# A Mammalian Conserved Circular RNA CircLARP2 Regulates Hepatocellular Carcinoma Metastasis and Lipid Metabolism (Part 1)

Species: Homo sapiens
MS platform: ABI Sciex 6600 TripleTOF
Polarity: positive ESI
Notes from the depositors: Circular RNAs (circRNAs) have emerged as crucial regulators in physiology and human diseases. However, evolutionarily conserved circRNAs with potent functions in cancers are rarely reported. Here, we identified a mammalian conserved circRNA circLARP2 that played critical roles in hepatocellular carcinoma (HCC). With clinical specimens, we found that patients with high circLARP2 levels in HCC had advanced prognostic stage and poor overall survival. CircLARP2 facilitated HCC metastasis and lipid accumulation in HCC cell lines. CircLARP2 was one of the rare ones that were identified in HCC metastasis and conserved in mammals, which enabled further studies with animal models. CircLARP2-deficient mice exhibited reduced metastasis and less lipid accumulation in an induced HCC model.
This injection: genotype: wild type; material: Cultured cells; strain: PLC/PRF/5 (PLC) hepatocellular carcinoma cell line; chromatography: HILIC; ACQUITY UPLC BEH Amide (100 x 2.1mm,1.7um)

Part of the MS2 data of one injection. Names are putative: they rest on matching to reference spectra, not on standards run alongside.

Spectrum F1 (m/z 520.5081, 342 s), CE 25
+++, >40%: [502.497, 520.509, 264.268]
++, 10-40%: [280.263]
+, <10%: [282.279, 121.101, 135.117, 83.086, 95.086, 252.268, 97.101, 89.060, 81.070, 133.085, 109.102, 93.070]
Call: Fragments are those of a ceramide. Mass fits Cer 18:1;O2/16:0, C34H67NO3, as [M+H-H2O]+.
Peak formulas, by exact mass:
81.070 C6H9+
83.086 C6H11+
93.070 C7H9+
95.086 C7H11+
97.101 C7H13+
109.102 C8H13+
121.101 C9H13+
135.117 C10H15+
252.268 C17H34N+
264.268 C18H34N+
280.263 C18H34NO+
282.279 C18H36NO+
502.497 C34H64NO+ (H2O lost)
520.509 precursor

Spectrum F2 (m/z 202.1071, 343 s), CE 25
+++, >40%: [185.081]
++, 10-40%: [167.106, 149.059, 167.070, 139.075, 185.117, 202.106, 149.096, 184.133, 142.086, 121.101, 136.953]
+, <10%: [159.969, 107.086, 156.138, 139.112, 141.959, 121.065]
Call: Composition C9H16NO4+; not identified further. Estimated probability 0.99.
Peak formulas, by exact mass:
107.086 C8H11+ (CH5NO4 lost)
121.065 C8H9O+ (CH7NO3 lost)
139.075 C8H11O2+ (CH5NO2 lost)
149.059 C9H9O2+ (2 H2O + NH3 lost)
167.070 C9H11O3+ (H2O + NH3 lost)
185.081 C9H13O4+ (NH3 lost)
202.106 precursor

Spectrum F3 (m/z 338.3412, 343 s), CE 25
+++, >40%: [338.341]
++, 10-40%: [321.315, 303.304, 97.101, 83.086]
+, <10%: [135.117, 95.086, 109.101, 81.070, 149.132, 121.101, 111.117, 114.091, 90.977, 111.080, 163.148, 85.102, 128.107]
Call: Ion C22H44NO+, likely [M+H]+ of C22H43NO; structure open. Class: Fatty Acyls. Estimated probability 0.98.
Peak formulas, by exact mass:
81.070 C6H9+
83.086 C6H11+
85.102 C6H13+
95.086 C7H11+
97.101 C7H13+
109.101 C8H13+
111.080 C7H11O+
111.117 C8H15+
114.091 C6H12NO+
121.101 C9H13+
128.107 C7H14NO+
135.117 C10H15+
149.132 C11H17+
163.148 C12H19+
303.304 C22H39+ (H2O + NH3 lost)
321.315 C22H41O+ (NH3 lost)
338.341 precursor

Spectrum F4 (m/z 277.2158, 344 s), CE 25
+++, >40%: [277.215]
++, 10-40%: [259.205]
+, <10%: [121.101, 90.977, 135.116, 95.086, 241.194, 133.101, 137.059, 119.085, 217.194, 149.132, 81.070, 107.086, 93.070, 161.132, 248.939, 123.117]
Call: Composition C18H29O2+; not identified further. Estimated probability 1.00.
Peak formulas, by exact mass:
81.070 C6H9+
93.070 C7H9+
95.086 C7H11+
107.086 C8H11+
119.085 C9H11+
121.101 C9H13+
123.117 C9H15+
133.101 C10H13+
135.116 C10H15+
137.059 C8H9O2+
149.132 C11H17+
161.132 C12H17+
217.194 C16H25+ (C2H4O2 lost)
259.205 C18H27O+ (H2O lost)
277.215 precursor

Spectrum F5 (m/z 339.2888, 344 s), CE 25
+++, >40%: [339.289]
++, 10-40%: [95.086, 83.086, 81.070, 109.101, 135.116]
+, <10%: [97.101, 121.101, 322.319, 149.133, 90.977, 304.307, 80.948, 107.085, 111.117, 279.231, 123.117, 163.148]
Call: Composition C21H39O3+; not identified further. Class: Glycerolipids. Estimated probability 1.00.
Peak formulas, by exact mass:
81.070 C6H9+
83.086 C6H11+
95.086 C7H11+
97.101 C7H13+
107.085 C8H11+
109.101 C8H13+
111.117 C8H15+
121.101 C9H13+
123.117 C9H15+
135.116 C10H15+
149.133 C11H17+
163.148 C12H19+
279.231 C18H31O2+ (C3H8O lost)
339.289 precursor

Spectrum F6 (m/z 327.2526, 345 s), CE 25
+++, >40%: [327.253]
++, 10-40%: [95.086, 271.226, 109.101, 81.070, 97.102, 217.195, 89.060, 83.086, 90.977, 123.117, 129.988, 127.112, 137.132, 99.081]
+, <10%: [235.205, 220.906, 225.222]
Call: Composition C19H35O4+; not identified further. Estimated probability 0.97.
Peak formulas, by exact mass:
81.070 C6H9+
83.086 C6H11+
95.086 C7H11+
97.102 C7H13+
99.081 C6H11O+
109.101 C8H13+
123.117 C9H15+
127.112 C8H15O+
137.132 C10H17+
217.195 C16H25+
225.222 C15H29O+
327.253 precursor

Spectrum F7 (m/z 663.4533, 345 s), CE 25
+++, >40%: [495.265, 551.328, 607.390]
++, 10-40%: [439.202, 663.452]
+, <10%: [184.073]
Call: [M+H]+ of Tris(2,4-di-tert-butylphenyl)phosphate (C42H63O4P); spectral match. CC(C)(C)c1ccc(OP(=O)(Oc2ccc(C(C)(C)C)cc2C(C)(C)C)Oc2ccc(C(C)(C)C)cc2C(C)(C)C)c(C(C)(C)C)c1. Belongs to Organic phosphoric acids and derivatives.
Peak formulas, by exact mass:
439.202 C26H32O4P+
495.265 C30H40O4P+
551.328 C34H48O4P+
607.390 C38H56O4P+ (C4H8 lost)
663.452 precursor

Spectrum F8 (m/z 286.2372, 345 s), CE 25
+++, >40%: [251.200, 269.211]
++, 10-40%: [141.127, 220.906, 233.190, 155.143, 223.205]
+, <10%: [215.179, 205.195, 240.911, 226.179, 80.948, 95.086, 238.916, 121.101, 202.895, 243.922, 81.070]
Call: Ion C16H32NO3+, likely [M+NH4]+ of C16H28O3; structure open. Estimated probability 0.84.
Peak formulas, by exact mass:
81.070 C6H9+
95.086 C7H11+
121.101 C9H13+
141.127 C9H17O+
155.143 C10H19O+
205.195 C15H25+ (CH7NO3 lost)
215.179 C16H23+ (H9NO3 lost)
223.205 C15H27O+ (CH5NO2 lost)
233.190 C16H25O+ (2 H2O + NH3 lost)
251.200 C16H27O2+ (H2O + NH3 lost)
269.211 C16H29O3+ (NH3 lost)

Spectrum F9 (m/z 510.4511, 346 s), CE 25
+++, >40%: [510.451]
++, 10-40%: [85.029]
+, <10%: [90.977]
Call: Lipid: CAR 24:1 (C31H59NO4, [M+H]+).
Peak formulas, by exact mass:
85.029 C4H5O2+
510.451 precursor

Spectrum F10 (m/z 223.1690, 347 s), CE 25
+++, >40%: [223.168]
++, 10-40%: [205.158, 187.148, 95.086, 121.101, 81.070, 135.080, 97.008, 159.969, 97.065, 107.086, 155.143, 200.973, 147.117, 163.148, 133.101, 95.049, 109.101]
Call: Composition C14H23O2+; not identified further. Estimated probability 0.98.
Peak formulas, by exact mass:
81.070 C6H9+
95.049 C6H7O+
95.086 C7H11+
97.065 C6H9O+
107.086 C8H11+
109.101 C8H13+
121.101 C9H13+
133.101 C10H13+ (C4H10O2 lost)
135.080 C9H11O+ (C5H12O lost)
147.117 C11H15+ (C3H8O2 lost)
155.143 C10H19O+ (C4H4O lost)
163.148 C12H19+ (C2H4O2 lost)
187.148 C14H19+ (2 H2O lost)
205.158 C14H21O+ (H2O lost)
223.168 precursor

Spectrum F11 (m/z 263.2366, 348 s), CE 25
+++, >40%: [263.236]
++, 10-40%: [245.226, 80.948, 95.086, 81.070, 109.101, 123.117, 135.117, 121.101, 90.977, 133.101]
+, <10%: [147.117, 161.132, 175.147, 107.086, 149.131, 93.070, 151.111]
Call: Composition C18H31O+; not identified further. Estimated probability 1.00.
Peak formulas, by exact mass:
81.070 C6H9+
93.070 C7H9+
95.086 C7H11+
107.086 C8H11+
109.101 C8H13+
121.101 C9H13+
123.117 C9H15+
133.101 C10H13+
135.117 C10H15+
147.117 C11H15+
151.111 C10H15O+
161.132 C12H17+
175.147 C13H19+ (C5H12O lost)
245.226 C18H29+ (H2O lost)
263.236 precursor

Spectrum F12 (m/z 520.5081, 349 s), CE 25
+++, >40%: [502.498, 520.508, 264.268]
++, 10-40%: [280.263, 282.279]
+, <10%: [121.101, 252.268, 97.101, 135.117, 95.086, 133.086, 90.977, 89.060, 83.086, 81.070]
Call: Level 3: Cer 18:1;O2/16:0 | C34H67NO3 | [M+H-H2O]+.
Peak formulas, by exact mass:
81.070 C6H9+
83.086 C6H11+
95.086 C7H11+
97.101 C7H13+
121.101 C9H13+
135.117 C10H15+
252.268 C17H34N+
264.268 C18H34N+
280.263 C18H34NO+
282.279 C18H36NO+
502.498 C34H64NO+ (H2O lost)
520.508 precursor

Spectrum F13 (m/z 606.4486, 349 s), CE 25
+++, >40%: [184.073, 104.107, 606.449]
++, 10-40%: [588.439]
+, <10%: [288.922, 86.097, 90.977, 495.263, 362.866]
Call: Lipid: LPC 24:1 (C32H64NO7P, [M+H]+).
Peak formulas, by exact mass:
86.097 C5H12N+
104.107 C5H14NO+
184.073 C5H15NO4P+
588.439 C32H63NO6P+ (H2O lost)
606.449 precursor

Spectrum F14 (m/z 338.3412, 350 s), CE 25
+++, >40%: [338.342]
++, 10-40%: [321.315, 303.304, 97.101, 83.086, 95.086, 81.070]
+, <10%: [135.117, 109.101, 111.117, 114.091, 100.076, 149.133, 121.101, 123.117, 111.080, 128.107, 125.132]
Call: Ion C22H44NO+, likely [M+H]+ of C22H43NO; structure open. Class: Fatty Acyls. Estimated probability 0.96.
Peak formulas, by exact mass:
81.070 C6H9+
83.086 C6H11+
95.086 C7H11+
97.101 C7H13+
100.076 C5H10NO+
109.101 C8H13+
111.080 C7H11O+
111.117 C8H15+
114.091 C6H12NO+
121.101 C9H13+
123.117 C9H15+
125.132 C9H17+
128.107 C7H14NO+
135.117 C10H15+
149.133 C11H17+
303.304 C22H39+ (H2O + NH3 lost)
321.315 C22H41O+ (NH3 lost)
338.342 precursor

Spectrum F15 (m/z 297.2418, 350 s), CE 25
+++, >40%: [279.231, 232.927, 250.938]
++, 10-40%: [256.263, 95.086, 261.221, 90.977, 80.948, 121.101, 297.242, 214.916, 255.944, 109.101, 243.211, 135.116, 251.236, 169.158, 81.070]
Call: Composition C18H33O3+; not identified further. Estimated probability 0.98.
Peak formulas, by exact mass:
81.070 C6H9+
95.086 C7H11+
109.101 C8H13+
121.101 C9H13+
135.116 C10H15+
169.158 C11H21O+
243.211 C18H27+ (3 H2O lost)
251.236 C17H31O+ (CH2O2 lost)
261.221 C18H29O+ (2 H2O lost)
279.231 C18H31O2+ (H2O lost)
297.242 precursor

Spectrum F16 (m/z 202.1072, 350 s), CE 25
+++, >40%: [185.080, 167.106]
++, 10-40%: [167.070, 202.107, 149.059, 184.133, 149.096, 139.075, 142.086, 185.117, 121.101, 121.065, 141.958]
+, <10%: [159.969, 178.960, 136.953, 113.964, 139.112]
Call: Composition C9H16NO4+; not identified further. Estimated probability 0.99.
Peak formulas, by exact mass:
121.065 C8H9O+ (CH7NO3 lost)
139.075 C8H11O2+ (CH5NO2 lost)
149.059 C9H9O2+ (2 H2O + NH3 lost)
167.070 C9H11O3+ (H2O + NH3 lost)
185.080 C9H13O4+ (NH3 lost)
202.107 precursor

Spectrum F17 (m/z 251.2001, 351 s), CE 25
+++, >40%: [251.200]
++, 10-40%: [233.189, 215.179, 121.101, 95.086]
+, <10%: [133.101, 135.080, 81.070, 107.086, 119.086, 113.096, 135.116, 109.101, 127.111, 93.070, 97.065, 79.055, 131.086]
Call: Composition C16H27O2+; not identified further. Estimated probability 1.00.
Peak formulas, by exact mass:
79.055 C6H7+
81.070 C6H9+
93.070 C7H9+
95.086 C7H11+
97.065 C6H9O+
107.086 C8H11+
109.101 C8H13+
113.096 C7H13O+
119.086 C9H11+
121.101 C9H13+
127.111 C8H15O+
131.086 C10H11+
133.101 C10H13+
135.080 C9H11O+
135.116 C10H15+
215.179 C16H23+ (2 H2O lost)
233.189 C16H25O+ (H2O lost)
251.200 precursor

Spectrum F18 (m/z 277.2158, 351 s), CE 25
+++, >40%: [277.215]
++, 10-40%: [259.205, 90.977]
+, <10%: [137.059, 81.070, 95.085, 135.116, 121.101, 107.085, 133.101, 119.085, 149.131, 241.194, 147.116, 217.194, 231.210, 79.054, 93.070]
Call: Composition C18H29O2+; not identified further. Estimated probability 1.00.
Peak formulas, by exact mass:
79.054 C6H7+
81.070 C6H9+
93.070 C7H9+
95.085 C7H11+
107.085 C8H11+
119.085 C9H11+
121.101 C9H13+
133.101 C10H13+
135.116 C10H15+
137.059 C8H9O2+
147.116 C11H15+
231.210 C17H27+ (CH2O2 lost)
259.205 C18H27O+ (H2O lost)
277.215 precursor

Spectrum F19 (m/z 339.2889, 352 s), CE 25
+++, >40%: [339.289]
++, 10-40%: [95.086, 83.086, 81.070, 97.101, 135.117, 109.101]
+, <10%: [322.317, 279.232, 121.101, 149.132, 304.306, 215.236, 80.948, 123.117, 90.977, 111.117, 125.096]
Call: Composition C21H39O3+; not identified further. Class: Glycerolipids. Estimated probability 1.00.
Peak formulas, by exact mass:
81.070 C6H9+
83.086 C6H11+
95.086 C7H11+
97.101 C7H13+
109.101 C8H13+
111.117 C8H15+
121.101 C9H13+
123.117 C9H15+
125.096 C8H13O+
135.117 C10H15+
149.132 C11H17+
215.236 C14H31O+
279.232 C18H31O2+ (C3H8O lost)
339.289 precursor

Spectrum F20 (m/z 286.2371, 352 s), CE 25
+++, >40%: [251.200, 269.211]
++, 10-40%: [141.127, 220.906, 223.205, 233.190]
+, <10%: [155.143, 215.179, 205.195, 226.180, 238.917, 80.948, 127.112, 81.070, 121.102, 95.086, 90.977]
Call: Ion C16H32NO3+, likely [M+NH4]+ of C16H28O3; structure open. Estimated probability 0.84.
Peak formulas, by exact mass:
81.070 C6H9+
95.086 C7H11+
121.102 C9H13+
127.112 C8H15O+
141.127 C9H17O+
155.143 C10H19O+
205.195 C15H25+ (CH7NO3 lost)
215.179 C16H23+ (H9NO3 lost)
223.205 C15H27O+ (CH5NO2 lost)
226.180 C13H24NO2+ (C3H8O lost)
233.190 C16H25O+ (2 H2O + NH3 lost)
251.200 C16H27O2+ (H2O + NH3 lost)
269.211 C16H29O3+ (NH3 lost)

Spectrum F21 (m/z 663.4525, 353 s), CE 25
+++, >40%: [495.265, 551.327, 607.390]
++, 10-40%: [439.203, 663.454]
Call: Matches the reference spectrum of Tris(2,4-di-tert-butylphenyl)phosphate. Formula C42H63O4P, ion [M+H]+, structure CC(C)(C)c1ccc(OP(=O)(Oc2ccc(C(C)(C)C)cc2C(C)(C)C)Oc2ccc(C(C)(C)C)cc2C(C)(C)C)c(C(C)(C)C)c1. (Organic acids and derivatives / Organic phosphoric acids and derivatives).
Peak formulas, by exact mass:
439.203 C26H32O4P+
495.265 C30H40O4P+
551.327 C34H48O4P+
607.390 C38H56O4P+ (C4H8 lost)
663.454 precursor

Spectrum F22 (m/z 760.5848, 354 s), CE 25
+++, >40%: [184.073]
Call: Fragments are those of a phosphatidylcholine. Mass fits PC 34:1, C42H82NO8P, as [M+H]+. Only the total of carbons and double bonds is known.
Peak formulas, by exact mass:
184.073 C5H15NO4P+

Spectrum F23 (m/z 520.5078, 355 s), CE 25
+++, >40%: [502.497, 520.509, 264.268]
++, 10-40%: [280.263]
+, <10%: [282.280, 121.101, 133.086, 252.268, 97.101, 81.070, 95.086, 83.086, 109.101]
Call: Head-group and chain ions give ceramide: Cer 18:1;O2/16:0, C34H67NO3, [M+H-H2O]+.
Peak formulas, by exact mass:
81.070 C6H9+
83.086 C6H11+
95.086 C7H11+
97.101 C7H13+
109.101 C8H13+
121.101 C9H13+
252.268 C17H34N+
264.268 C18H34N+
280.263 C18H34NO+
282.280 C18H36NO+
502.497 C34H64NO+ (H2O lost)
520.509 precursor

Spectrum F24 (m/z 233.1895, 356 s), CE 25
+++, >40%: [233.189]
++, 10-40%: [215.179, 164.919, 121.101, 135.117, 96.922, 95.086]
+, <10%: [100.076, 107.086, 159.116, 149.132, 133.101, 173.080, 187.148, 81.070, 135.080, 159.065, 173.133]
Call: Composition C16H25O+; not identified further. Estimated probability 1.00.
Peak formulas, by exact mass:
81.070 C6H9+
95.086 C7H11+
107.086 C8H11+
121.101 C9H13+
133.101 C10H13+
135.080 C9H11O+ (C7H14 lost)
135.117 C10H15+ (C6H10O lost)
149.132 C11H17+ (C5H8O lost)
159.116 C12H15+ (C4H10O lost)
173.133 C13H17+ (C3H8O lost)
187.148 C14H19+ (C2H6O lost)
215.179 C16H23+ (H2O lost)
233.189 precursor

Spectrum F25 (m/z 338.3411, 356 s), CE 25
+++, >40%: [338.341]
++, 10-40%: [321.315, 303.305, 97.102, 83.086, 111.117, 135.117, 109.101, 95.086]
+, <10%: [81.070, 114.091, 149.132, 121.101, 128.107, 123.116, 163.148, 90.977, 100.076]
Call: Ion C22H44NO+, likely [M+H]+ of C22H43NO; structure open. Class: Fatty Acyls. Estimated probability 0.97.
Peak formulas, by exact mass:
81.070 C6H9+
83.086 C6H11+
95.086 C7H11+
97.102 C7H13+
100.076 C5H10NO+
109.101 C8H13+
111.117 C8H15+
114.091 C6H12NO+
121.101 C9H13+
123.116 C9H15+
128.107 C7H14NO+
135.117 C10H15+
149.132 C11H17+
163.148 C12H19+
303.305 C22H39+ (H2O + NH3 lost)
321.315 C22H41O+ (NH3 lost)
338.341 precursor

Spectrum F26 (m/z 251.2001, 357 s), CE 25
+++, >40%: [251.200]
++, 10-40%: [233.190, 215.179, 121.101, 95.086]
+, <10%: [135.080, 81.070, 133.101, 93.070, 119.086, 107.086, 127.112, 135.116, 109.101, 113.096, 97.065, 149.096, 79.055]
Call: Composition C16H27O2+; not identified further. Estimated probability 1.00.
Peak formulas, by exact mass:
79.055 C6H7+
81.070 C6H9+
93.070 C7H9+
95.086 C7H11+
97.065 C6H9O+
107.086 C8H11+
109.101 C8H13+
113.096 C7H13O+
119.086 C9H11+
121.101 C9H13+
127.112 C8H15O+
133.101 C10H13+
135.080 C9H11O+
135.116 C10H15+
149.096 C10H13O+
215.179 C16H23+ (2 H2O lost)
233.190 C16H25O+ (H2O lost)
251.200 precursor

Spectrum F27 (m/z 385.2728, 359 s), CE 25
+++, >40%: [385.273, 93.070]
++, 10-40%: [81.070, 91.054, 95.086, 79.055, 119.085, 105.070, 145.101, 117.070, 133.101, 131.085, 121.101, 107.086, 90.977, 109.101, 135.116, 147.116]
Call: Composition C25H37O3+; not identified further. Estimated probability 1.00.
Peak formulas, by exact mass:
79.055 C6H7+
81.070 C6H9+
91.054 C7H7+
93.070 C7H9+
95.086 C7H11+
105.070 C8H9+
107.086 C8H11+
109.101 C8H13+
117.070 C9H9+
119.085 C9H11+
121.101 C9H13+
131.085 C10H11+
133.101 C10H13+
135.116 C10H15+
145.101 C11H13+
147.116 C11H15+
385.273 precursor

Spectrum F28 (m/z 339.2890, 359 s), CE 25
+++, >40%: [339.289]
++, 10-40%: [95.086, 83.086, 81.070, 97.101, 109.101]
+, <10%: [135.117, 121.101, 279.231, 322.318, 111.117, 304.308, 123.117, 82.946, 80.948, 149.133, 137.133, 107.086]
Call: Composition C21H39O3+; not identified further. Class: Glycerolipids. Estimated probability 1.00.
Peak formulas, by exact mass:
81.070 C6H9+
83.086 C6H11+
95.086 C7H11+
97.101 C7H13+
107.086 C8H11+
109.101 C8H13+
111.117 C8H15+
121.101 C9H13+
123.117 C9H15+
135.117 C10H15+
137.133 C10H17+
149.133 C11H17+
279.231 C18H31O2+ (C3H8O lost)
339.289 precursor

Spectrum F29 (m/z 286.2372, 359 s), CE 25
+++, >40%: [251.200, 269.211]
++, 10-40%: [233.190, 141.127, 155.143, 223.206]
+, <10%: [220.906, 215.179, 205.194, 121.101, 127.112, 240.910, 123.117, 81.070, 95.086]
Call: Ion C16H32NO3+, likely [M+NH4]+ of C16H28O3; structure open. Estimated probability 0.84.
Peak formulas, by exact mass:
81.070 C6H9+
95.086 C7H11+
121.101 C9H13+
123.117 C9H15+
127.112 C8H15O+
141.127 C9H17O+
155.143 C10H19O+
215.179 C16H23+ (H9NO3 lost)
223.206 C15H27O+ (CH5NO2 lost)
233.190 C16H25O+ (2 H2O + NH3 lost)
251.200 C16H27O2+ (H2O + NH3 lost)
269.211 C16H29O3+ (NH3 lost)
